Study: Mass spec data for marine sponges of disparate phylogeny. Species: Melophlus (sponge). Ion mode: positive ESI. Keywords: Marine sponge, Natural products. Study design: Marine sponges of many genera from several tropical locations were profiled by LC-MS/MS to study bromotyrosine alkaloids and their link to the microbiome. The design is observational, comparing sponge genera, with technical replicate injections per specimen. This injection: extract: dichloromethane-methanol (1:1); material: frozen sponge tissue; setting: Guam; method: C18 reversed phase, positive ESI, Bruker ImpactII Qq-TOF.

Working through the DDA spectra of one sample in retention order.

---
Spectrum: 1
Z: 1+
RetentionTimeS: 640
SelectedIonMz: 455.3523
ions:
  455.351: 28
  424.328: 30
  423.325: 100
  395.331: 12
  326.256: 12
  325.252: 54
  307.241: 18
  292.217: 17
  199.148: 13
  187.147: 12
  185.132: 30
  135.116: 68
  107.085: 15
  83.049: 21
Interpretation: The ion is C30H47O3+.
Assigned peaks: 455.351 precursor | 423.325 C29H43O2+ | 395.331 C28H43O+ | 325.252 C23H33O+ | 307.241 C23H31+ | 199.148 C15H19+ | 187.147 C14H19+ | 185.132 C14H17+ | 135.116 C10H15+ | 107.085 C8H11+ | 83.049 C5H7O+

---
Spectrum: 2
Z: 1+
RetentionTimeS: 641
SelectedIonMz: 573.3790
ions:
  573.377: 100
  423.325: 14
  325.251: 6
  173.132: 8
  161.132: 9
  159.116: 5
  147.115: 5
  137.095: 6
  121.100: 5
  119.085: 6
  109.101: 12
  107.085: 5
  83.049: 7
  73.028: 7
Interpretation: C34H53O7+; most likely C34H52O7 as [M+H]+. No structure assigned.
Assigned peaks: 573.377 precursor | 423.325 C29H43O2+ | 325.251 C23H33O+ | 173.132 C13H17+ | 161.132 C12H17+ | 159.116 C12H15+ | 147.115 C11H15+ | 137.095 C9H13O+ | 121.100 C9H13+ | 119.085 C9H11+ | 109.101 C8H13+ | 107.085 C8H11+ | 83.049 C5H7O+ | 73.028 C3H5O2+

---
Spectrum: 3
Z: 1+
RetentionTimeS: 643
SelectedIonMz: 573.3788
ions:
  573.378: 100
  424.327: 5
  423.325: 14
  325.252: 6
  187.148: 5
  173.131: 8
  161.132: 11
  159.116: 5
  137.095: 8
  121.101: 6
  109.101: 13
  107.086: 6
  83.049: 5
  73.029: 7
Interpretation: C34H53O7+; most likely C34H52O7 as [M+H]+. No structure assigned.
Assigned peaks: 573.378 precursor | 423.325 C29H43O2+ | 325.252 C23H33O+ | 187.148 C14H19+ | 173.131 C13H17+ | 161.132 C12H17+ | 159.116 C12H15+ | 137.095 C9H13O+ | 121.101 C9H13+ | 109.101 C8H13+ | 107.086 C8H11+ | 83.049 C5H7O+ | 73.029 C3H5O2+

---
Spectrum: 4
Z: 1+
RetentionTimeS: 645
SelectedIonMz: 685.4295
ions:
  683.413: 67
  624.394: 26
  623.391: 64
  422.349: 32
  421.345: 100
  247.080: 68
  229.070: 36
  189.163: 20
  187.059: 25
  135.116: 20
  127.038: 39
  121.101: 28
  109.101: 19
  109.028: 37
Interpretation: The ion is C40H61O9+.
Assigned peaks: 623.391 C38H55O7+ | 421.345 C30H45O+ | 247.080 C10H15O7+ | 229.070 C10H13O6+ | 189.163 C14H21+ | 187.059 C8H11O5+ | 135.116 C10H15+ | 127.038 C6H7O3+ | 121.101 C9H13+ | 109.101 C8H13+ | 109.028 C6H5O2+

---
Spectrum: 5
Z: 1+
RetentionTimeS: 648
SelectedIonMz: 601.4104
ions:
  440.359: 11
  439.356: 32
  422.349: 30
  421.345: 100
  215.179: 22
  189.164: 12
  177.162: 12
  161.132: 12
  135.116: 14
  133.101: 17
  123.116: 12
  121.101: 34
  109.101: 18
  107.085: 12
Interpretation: The ion is C36H57O7+.
Assigned peaks: 439.356 C30H47O2+ | 421.345 C30H45O+ | 215.179 C16H23+ | 189.164 C14H21+ | 177.162 C13H21+ | 161.132 C12H17+ | 135.116 C10H15+ | 133.101 C10H13+ | 123.116 C9H15+ | 121.101 C9H13+ | 109.101 C8H13+ | 107.085 C8H11+

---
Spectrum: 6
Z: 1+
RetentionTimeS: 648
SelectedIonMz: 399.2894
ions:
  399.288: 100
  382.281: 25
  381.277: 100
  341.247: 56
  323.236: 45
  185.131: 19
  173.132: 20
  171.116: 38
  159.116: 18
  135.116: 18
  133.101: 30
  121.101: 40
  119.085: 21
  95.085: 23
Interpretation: The ion is C26H39O3+.
Assigned peaks: 399.288 precursor | 381.277 C26H37O2+ | 341.247 C23H33O2+ | 323.236 C23H31O+ | 185.131 C14H17+ | 173.132 C13H17+ | 171.116 C13H15+ | 159.116 C12H15+ | 135.116 C10H15+ | 133.101 C10H13+ | 121.101 C9H13+ | 119.085 C9H11+ | 95.085 C7H11+

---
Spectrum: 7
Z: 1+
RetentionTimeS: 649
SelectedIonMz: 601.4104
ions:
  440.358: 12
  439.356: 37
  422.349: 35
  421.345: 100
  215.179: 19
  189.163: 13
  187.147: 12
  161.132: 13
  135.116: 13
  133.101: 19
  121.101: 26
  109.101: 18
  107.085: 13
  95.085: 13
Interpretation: The ion is C36H57O7+.
Assigned peaks: 439.356 C30H47O2+ | 421.345 C30H45O+ | 215.179 C16H23+ | 189.163 C14H21+ | 187.147 C14H19+ | 161.132 C12H17+ | 135.116 C10H15+ | 133.101 C10H13+ | 121.101 C9H13+ | 109.101 C8H13+ | 107.085 C8H11+ | 95.085 C7H11+

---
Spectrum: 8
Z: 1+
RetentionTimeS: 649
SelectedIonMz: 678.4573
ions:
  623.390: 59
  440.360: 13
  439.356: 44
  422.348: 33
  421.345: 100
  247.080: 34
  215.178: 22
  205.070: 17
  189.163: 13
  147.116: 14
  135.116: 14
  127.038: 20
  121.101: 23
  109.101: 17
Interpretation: C38H64NO9+; most likely C38H60O9 as [M+NH4]+. No structure assigned.
Assigned peaks: 439.356 C30H47O2+ | 421.345 C30H45O+ | 247.080 C10H15O7+ | 215.178 C16H23+ | 205.070 C8H13O6+ | 189.163 C14H21+ | 147.116 C11H15+ | 135.116 C10H15+ | 127.038 C6H7O3+ | 121.101 C9H13+ | 109.101 C8H13+

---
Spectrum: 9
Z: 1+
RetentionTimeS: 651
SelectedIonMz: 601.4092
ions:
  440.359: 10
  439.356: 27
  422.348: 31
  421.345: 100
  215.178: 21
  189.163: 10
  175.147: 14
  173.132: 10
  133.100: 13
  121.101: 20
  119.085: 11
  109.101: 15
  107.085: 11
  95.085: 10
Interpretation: The ion is C36H57O7+.
Assigned peaks: 439.356 C30H47O2+ | 421.345 C30H45O+ | 215.178 C16H23+ | 189.163 C14H21+ | 175.147 C13H19+ | 173.132 C13H17+ | 133.100 C10H13+ | 121.101 C9H13+ | 119.085 C9H11+ | 109.101 C8H13+ | 107.085 C8H11+ | 95.085 C7H11+

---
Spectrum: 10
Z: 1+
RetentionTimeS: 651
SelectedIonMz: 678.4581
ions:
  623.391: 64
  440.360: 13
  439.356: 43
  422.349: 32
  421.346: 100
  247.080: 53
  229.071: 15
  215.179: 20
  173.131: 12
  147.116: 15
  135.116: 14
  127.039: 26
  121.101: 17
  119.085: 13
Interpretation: C38H64NO9+; most likely C38H60O9 as [M+NH4]+. No structure assigned.
Assigned peaks: 439.356 C30H47O2+ | 421.346 C30H45O+ | 247.080 C10H15O7+ | 229.071 C10H13O6+ | 215.179 C16H23+ | 173.131 C13H17+ | 147.116 C11H15+ | 135.116 C10H15+ | 127.039 C6H7O3+ | 121.101 C9H13+ | 119.085 C9H11+

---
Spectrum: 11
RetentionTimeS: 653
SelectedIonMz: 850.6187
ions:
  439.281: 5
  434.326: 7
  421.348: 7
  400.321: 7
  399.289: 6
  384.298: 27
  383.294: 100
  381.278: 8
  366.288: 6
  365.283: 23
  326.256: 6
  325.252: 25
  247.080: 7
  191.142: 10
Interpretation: Not annotated.

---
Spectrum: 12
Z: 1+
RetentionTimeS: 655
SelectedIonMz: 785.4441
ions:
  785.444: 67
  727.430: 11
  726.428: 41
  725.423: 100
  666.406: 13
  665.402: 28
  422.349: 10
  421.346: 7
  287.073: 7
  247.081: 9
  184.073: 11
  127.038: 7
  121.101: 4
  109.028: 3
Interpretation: C42H66NaO12+; most likely C42H66O12 as [M+Na]+. No structure assigned. Class: Prenol lipids.
Assigned peaks: 785.444 precursor | 725.423 C40H62NaO10+ | 127.038 C6H7O3+ | 121.101 C9H13+
